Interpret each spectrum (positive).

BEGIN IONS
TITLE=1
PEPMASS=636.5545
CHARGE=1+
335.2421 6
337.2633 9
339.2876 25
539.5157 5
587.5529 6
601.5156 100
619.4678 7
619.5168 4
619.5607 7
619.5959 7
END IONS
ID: Likely formula C39H70O5 ([M+NH4]+, ion C39H74NO5+). It comes off at 684 s.
Fragment ions: 601.5156 = C39H69O4+; 539.5157 = C38H67O+; 339.2876 = C21H39O3+

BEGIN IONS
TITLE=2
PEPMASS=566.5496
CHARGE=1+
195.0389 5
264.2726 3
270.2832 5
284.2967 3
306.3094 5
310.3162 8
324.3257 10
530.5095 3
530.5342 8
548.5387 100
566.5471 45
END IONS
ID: Likely formula C36H71NO3 ([M+H]+, ion C36H72NO3+). Likely class: Sphingolipids. It comes off at 687 s.
Fragment ions: 566.5471 = precursor; 548.5387 = C36H70NO2+; 530.5342 = C36H68NO+; 324.3257 = C21H42NO+

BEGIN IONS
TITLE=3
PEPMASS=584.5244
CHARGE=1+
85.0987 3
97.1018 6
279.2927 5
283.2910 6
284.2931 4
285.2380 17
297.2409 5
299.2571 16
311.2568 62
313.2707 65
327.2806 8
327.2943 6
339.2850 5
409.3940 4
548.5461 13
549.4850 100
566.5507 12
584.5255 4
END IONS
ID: Level 3: DG 16:0_16:1 | C35H66O5 | [M+NH4]+. It comes off at 690 s.
Fragment ions: 584.5255 = precursor; 549.4850 = C35H65O4+; 311.2568 = C19H35O3+; 299.2571 = C18H35O3+; 297.2409 = C18H33O3+; 284.2931 = C18H38NO+; 97.1018 = C7H13+

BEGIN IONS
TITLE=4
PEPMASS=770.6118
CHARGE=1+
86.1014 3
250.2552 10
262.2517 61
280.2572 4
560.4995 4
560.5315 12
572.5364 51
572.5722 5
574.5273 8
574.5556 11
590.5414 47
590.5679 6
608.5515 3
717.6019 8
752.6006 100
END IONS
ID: Likely formula C44H83NO9 ([M+H]+, ion C44H84NO9+). Likely class: Sphingolipids. It comes off at 691 s.
Fragment ions: 752.6006 = C44H82NO8+; 590.5679 = C42H72N+; 574.5556 = C38H72NO2+; 572.5722 = C39H74NO+; 572.5364 = C38H70NO2+; 262.2517 = C18H32N+; 250.2552 = C17H32N+

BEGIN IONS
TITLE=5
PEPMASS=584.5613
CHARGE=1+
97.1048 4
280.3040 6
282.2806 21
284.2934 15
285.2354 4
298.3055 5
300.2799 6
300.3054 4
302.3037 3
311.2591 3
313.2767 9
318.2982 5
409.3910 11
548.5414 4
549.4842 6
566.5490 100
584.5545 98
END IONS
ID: Level 3: C36H73NO4 | [M+H]+ | Cer 36:0;O3 or isomer. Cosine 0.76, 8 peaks. It comes off at 695 s.
Fragment ions: 566.5490 = C36H72NO3+; 548.5414 = C36H70NO2+; 318.2982 = C18H40NO3+; 284.2934 = C18H38NO+; 282.2806 = C18H36NO+

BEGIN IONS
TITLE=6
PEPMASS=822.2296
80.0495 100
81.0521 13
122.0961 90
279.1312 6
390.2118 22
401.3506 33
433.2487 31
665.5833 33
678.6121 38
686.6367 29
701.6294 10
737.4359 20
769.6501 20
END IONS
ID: No confident match or formula. It comes off at 698 s.

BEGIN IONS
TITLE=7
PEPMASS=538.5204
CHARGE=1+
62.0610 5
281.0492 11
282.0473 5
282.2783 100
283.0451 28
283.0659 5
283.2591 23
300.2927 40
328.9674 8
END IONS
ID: Likely formula C34H67NO3 ([M+H]+, ion C34H68NO3+). It comes off at 701 s.
Fragment ions: 300.2927 = C18H38NO2+; 282.2783 = C18H36NO+; 62.0610 = C2H8NO+
Possible structures for C34H67NO3 [M+H]+ (probability): 2-(hexadecanoylamino)ethyl hexadecanoate, CCCCCCCCCCCCCCCC(=O)NCCOC(=O)CCCCCCCCCCCCCCC (0.50); CCCCCCCCCCCCCCCC(=O)NCCCCCCCCCCCCCCCCCC(=O)O (in silico) (0.03); something else (0.47)

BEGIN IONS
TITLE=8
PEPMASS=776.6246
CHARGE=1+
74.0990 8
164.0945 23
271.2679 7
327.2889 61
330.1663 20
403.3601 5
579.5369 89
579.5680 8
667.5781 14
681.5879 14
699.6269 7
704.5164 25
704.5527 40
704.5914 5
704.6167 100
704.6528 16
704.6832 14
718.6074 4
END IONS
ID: Fragments are those of a monogalactosyldiacylglycerol. Mass fits MGDG 17:0_17:0, C43H82O10, as [M+NH4]+. It comes off at 710 s.
Fragment ions: 579.5680 = C38H75O3+; 579.5369 = C37H71O4+; 403.3601 = C27H47O2+; 327.2889 = C20H39O3+

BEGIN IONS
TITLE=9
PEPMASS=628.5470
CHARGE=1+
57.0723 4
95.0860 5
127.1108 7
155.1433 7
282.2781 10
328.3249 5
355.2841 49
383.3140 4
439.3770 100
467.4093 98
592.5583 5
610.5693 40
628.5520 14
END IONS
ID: Likely formula C37H70O6 ([M+NH4]+, ion C37H74NO6+). Likely class: Glycerolipids. It comes off at 720 s.
Fragment ions: 628.5520 = precursor; 467.4093 = C29H55O4+; 439.3770 = C27H51O4+; 355.2841 = C21H39O4+; 282.2781 = C18H36NO+; 155.1433 = C10H19O+; 127.1108 = C8H15O+; 95.0860 = C7H11+

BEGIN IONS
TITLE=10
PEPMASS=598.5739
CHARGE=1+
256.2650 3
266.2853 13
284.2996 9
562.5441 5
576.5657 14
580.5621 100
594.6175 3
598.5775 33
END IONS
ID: Likely formula C37H75NO4 ([M+H]+, ion C37H76NO4+). It comes off at 724 s.
Fragment ions: 598.5775 = precursor; 580.5621 = C37H74NO3+; 266.2853 = C18H36N+

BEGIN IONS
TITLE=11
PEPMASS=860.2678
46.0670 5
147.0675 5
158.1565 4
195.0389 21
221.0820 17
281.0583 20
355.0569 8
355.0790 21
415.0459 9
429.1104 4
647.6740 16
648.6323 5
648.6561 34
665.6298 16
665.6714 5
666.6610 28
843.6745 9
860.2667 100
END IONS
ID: Unknown. It comes off at 725 s.

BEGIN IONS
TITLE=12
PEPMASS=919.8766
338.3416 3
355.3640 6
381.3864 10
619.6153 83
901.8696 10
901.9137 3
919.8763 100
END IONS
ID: Unassigned. It comes off at 725 s.

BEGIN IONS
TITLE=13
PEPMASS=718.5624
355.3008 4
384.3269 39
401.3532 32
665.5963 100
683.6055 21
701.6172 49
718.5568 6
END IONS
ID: Not annotated. It comes off at 735 s.

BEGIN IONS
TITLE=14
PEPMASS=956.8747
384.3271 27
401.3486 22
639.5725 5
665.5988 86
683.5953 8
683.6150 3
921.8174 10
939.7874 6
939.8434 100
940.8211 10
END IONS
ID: Not annotated. It comes off at 741 s.

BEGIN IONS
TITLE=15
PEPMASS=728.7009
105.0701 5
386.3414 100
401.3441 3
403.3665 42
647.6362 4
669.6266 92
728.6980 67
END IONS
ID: Unknown. It comes off at 742 s.

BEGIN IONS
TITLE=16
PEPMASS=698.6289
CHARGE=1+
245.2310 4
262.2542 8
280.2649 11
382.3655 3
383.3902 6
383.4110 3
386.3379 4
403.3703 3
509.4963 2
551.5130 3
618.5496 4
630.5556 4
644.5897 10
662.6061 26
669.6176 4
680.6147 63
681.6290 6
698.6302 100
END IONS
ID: Likely formula C42H83NO6 ([M+H]+, ion C42H84NO6+). It comes off at 745 s.
Fragment ions: 698.6302 = precursor; 680.6147 = C42H82NO5+; 662.6061 = C42H80NO4+; 618.5496 = C39H72NO4+; 383.3902 = C25H51O2+; 382.3655 = C24H48NO2+; 280.2649 = C18H34NO+; 262.2542 = C18H32N+

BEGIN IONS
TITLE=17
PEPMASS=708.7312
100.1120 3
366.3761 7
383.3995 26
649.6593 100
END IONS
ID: Not annotated. It comes off at 746 s.

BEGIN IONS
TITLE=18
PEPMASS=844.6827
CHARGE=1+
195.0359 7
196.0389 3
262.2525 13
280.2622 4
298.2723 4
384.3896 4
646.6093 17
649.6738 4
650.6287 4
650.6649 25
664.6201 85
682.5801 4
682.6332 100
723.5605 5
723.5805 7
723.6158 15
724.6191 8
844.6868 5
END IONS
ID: Likely formula C48H93NO10 ([M+H]+, ion C48H94NO10+). It comes off at 746 s.
Fragment ions: 844.6868 = precursor; 724.6191 = C47H82NO4+; 723.6158 = C44H83O7+; 682.6332 = C42H84NO5+; 664.6201 = C42H82NO4+; 650.6649 = C46H84N+; 646.6093 = C42H80NO3+; 280.2622 = C18H34NO+; 262.2525 = C18H32N+

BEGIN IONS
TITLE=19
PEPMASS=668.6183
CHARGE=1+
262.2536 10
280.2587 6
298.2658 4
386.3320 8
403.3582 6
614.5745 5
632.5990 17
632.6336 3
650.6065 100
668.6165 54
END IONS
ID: Likely formula C41H81NO5 ([M+H]+, ion C41H82NO5+). Likely class: Sphingolipids. It comes off at 752 s.
Fragment ions: 668.6165 = precursor; 650.6065 = C41H80NO4+; 632.5990 = C41H78NO3+; 614.5745 = C37H76NO5+; 262.2536 = C18H32N+

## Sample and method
Source given for the study: unidentified soil organisms
Acquired on: TripleTOF 5600
Study design: Untargeted metabolomics of soil samples was used to study how soil metabolites change under different nitrogen deposition conditions.
Material: soil
Method: positive mode, TripleTOF 5600
Project: Nitrogen deposition soil samples
